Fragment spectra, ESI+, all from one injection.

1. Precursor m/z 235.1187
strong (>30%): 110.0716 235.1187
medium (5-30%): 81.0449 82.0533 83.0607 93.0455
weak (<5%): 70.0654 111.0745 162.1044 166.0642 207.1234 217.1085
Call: Neutral formula C11H14N4O2 ([M+H]+); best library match Cyclo(his-pro), SMILES O=C1NC(Cc2cnc[nH]2)C(=O)N2CCCC12. Compound class: Carboxylic acids and derivatives. tR 0.6 min.

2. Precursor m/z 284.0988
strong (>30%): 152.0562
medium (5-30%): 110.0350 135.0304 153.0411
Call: C10H14N5O5+; most likely C10H13N5O5 as [M+H]+. No structure assigned. Likely class: Purine nucleosides. Confidence 1.00. tR 0.7 min.
Ranked candidates for C10H13N5O5 [M+H]+: 0.43 Guanosine, Nc1nc2c(ncn2C2OC(CO)C(O)C2O)c(=O)[nH]1 | 0.57 not listed

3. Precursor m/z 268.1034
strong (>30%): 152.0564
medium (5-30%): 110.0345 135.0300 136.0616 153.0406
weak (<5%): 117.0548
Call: C10H13N5O4, seen as [M+H]+. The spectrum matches 2'-Deoxyguanosine, Nc1nc2c(ncn2C2CC(O)C(CO)O2)c(=O)[nH]1 (MSI level 2). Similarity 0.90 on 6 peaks. tR 0.7 min.

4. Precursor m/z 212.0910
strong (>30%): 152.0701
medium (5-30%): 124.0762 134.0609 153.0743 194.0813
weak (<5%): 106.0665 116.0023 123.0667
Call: C10H14NO4+; most likely C10H13NO4 as [M+H]+. No structure assigned. Confidence 0.96. tR 1.2 min.
Ranked candidates for C10H13NO4 [M+H]+: 0.08 CC(=O)OCc1c(CO)cnc(C)c1O | 0.03 CC(=O)OCc1cnc(C)c(O)c1CO (in silico) | 0.89 not listed

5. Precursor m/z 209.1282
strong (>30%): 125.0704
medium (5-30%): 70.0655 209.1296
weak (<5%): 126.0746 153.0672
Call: Ion formula C11H17N2O2+; adduct and structure open. Confidence 0.96. tR 2.9 min.

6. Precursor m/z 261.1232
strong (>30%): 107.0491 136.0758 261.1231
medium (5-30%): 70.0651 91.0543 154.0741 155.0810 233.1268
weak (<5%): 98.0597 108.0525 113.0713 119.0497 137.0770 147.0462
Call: Putatively cyclo(tyrosyl-prolyl) (C14H16N2O3, [M+H]+): O=C1C(Cc2ccc(O)cc2)N=C(O)C2CCCN12. Compound class: Carboxylic acids and derivatives. tR 3.0 min.

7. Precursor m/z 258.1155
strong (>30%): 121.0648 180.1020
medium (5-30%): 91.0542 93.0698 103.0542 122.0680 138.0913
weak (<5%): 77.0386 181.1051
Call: Ion formula C12H20NO3S+; adduct and structure open. Confidence 0.96. tR 3.2 min.

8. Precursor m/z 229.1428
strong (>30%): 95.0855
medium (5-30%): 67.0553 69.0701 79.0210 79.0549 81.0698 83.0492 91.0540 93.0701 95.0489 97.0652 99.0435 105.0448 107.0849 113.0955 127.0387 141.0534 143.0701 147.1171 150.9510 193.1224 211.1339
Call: C12H21O4+; most likely C12H20O4 as [M+H]+. No structure assigned. Confidence 0.90. tR 3.3 min.

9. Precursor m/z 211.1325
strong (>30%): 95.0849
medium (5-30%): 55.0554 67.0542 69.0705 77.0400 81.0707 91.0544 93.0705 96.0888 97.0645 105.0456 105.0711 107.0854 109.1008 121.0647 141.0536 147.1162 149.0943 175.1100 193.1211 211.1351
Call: Ion formula C12H19O3+; adduct and structure open. Confidence 1.00. tR 3.3 min.

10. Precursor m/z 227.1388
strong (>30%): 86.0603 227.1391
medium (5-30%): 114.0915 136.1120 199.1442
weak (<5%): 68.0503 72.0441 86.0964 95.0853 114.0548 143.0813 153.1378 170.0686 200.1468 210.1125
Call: C11H18N2O3, seen as [M+H]+. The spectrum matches cyclo(L-Leu-L-4-Hyp), CC(C)CC1NC(=O)C2CC(O)CN2C1=O (MSI level 2). No standard was run, so an isomer is possible. tR 3.4 min.

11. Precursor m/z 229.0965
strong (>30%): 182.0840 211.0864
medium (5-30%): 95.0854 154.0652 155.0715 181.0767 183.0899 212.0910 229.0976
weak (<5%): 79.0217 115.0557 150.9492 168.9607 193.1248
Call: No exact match. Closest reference: Velnacrine, Nc1c2c(nc3ccccc13)CCCC2O ([M+H]+ 215.1179), shifted by +13.9793 (+O -H2). Ion C13H13N2O2+, neutral C13H12N2O2. The link is tentative. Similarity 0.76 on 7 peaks. tR 3.7 min.

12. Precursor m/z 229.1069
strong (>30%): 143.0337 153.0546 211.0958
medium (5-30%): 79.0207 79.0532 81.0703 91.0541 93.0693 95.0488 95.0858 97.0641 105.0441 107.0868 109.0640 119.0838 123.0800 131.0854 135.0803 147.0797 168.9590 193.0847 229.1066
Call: C11H17O5+; most likely C11H16O5 as [M+H]+. No structure assigned. Confidence 0.96. tR 3.7 min.

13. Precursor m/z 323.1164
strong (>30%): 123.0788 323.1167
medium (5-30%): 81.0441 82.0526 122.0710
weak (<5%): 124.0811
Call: Ion formula C14H19N4O3S+; adduct and structure open. Likely class: Diazines. Confidence 0.92. tR 3.8 min.
Ranked candidates: 0.25 Cc1ncc(C[n+]2csc(CCOC(=O)CO)c2C)c(N)n1 as [M]+ | 0.04 CC(=O)OCCc1sc(=O)n(Cc2cnc(C)nc2N)c1C as [M+H]+ (in silico) | 0.71 not listed

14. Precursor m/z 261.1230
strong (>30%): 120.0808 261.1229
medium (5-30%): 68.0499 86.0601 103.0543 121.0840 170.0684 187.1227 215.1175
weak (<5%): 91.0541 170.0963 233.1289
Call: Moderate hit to cyclo(-L-Phe-D-6-Hyp), C1(=O)NC(Cc2ccccc2)C(=O)N2CCCC12O; C14H16N2O3 as [M+H]+. The formula is firmer than the structure. Ambiguous: cyclo(Phe-4-Hyp) (O=C1NC(Cc2ccccc2)C(=O)N2CC(O)CC12) fits too. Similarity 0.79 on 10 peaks. tR 3.8 min.

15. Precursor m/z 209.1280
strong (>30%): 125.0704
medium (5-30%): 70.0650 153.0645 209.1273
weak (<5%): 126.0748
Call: Ion formula C11H17N2O2+; adduct and structure open. Confidence 0.97. tR 3.8 min.

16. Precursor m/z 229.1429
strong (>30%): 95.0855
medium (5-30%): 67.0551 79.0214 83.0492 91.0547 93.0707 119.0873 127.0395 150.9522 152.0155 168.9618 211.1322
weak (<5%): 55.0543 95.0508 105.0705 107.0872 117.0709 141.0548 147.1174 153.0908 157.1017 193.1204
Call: Ion formula C12H21O4+; adduct and structure open. Confidence 0.93. tR 3.9 min.

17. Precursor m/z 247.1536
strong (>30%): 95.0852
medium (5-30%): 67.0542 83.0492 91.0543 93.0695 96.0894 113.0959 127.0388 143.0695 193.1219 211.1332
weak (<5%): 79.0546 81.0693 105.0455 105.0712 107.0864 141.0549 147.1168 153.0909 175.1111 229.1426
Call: C12H23O5+; most likely C12H22O5 as [M+H]+. No structure assigned. Confidence 0.84. tR 3.9 min.

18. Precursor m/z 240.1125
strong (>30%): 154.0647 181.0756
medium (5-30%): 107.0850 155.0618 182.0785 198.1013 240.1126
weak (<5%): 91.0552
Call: C14H14N3O+; most likely C14H13N3O as [M+H]+. No structure assigned. Confidence 0.99. tR 4.0 min.
Ranked candidates for C14H13N3O [M+H]+: 0.17 CC(=O)NCc1nccc2c1[nH]c1ccccc12 (in silico) | 0.04 N-[3-(5-cyano-1H-indol-3-yl)prop-2-enyl]acetamide, CC(=O)NCC=Cc1c[nH]c2ccc(C#N)cc12 | 0.79 not listed

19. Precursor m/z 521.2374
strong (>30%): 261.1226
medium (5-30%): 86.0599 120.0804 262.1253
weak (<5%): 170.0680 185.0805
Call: Ion formula C28H33N4O6+; adduct and structure open. Likely class: Carboxylic acids and derivatives. Confidence 1.00. tR 4.0 min.

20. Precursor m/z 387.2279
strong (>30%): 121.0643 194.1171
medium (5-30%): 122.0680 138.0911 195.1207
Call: Ion formula C22H31N2O4+; adduct and structure open. Confidence 1.00. tR 4.0 min.

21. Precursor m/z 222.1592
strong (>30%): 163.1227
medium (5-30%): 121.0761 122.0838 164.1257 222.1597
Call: C12H20N3O+; most likely C12H19N3O as [M+H]+. No structure assigned. Confidence 0.97. tR 4.0 min.

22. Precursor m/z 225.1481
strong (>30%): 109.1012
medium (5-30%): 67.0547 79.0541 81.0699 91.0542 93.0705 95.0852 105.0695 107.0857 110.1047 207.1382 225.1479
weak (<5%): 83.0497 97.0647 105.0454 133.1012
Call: Ion formula C13H21O3+; adduct and structure open. Confidence 1.00. tR 4.1 min.

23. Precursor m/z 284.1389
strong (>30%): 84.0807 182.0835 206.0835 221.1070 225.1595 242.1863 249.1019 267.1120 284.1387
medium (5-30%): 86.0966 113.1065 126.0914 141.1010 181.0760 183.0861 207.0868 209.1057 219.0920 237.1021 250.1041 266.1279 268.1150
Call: C16H18N3O2+; most likely C16H17N3O2 as [M+H]+. No structure assigned. Likely class: Harmala alkaloids. Confidence 0.94. tR 4.1 min.
Ranked candidates for C16H17N3O2 [M+H]+: 0.16 NC(=O)C(CCO)Cc1nccc2c1[nH]c1ccccc12 (in silico) | 0.84 not listed

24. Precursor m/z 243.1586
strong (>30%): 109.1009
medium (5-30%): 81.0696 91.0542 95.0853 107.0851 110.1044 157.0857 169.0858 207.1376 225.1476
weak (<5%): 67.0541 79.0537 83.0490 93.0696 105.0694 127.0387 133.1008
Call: Ion formula C13H23O4+; adduct and structure open. Confidence 1.00. tR 4.1 min.

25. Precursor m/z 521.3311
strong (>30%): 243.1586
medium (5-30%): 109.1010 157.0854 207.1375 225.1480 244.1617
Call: Ion formula C26H49O10+; adduct and structure open. Confidence 0.99. tR 4.1 min.

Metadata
Species: Streptomyces coelicolor
Instrument: ESI-qQTOF Impact II
Extract: ethyl acetate crude extract
Strain: M1146
Genotype: host without cluster
Medium: A1 medium
Method: positive mode LC-MS/MS
Study: Streptomyces sp. BRA-346 HeterologousExpression
MassIVE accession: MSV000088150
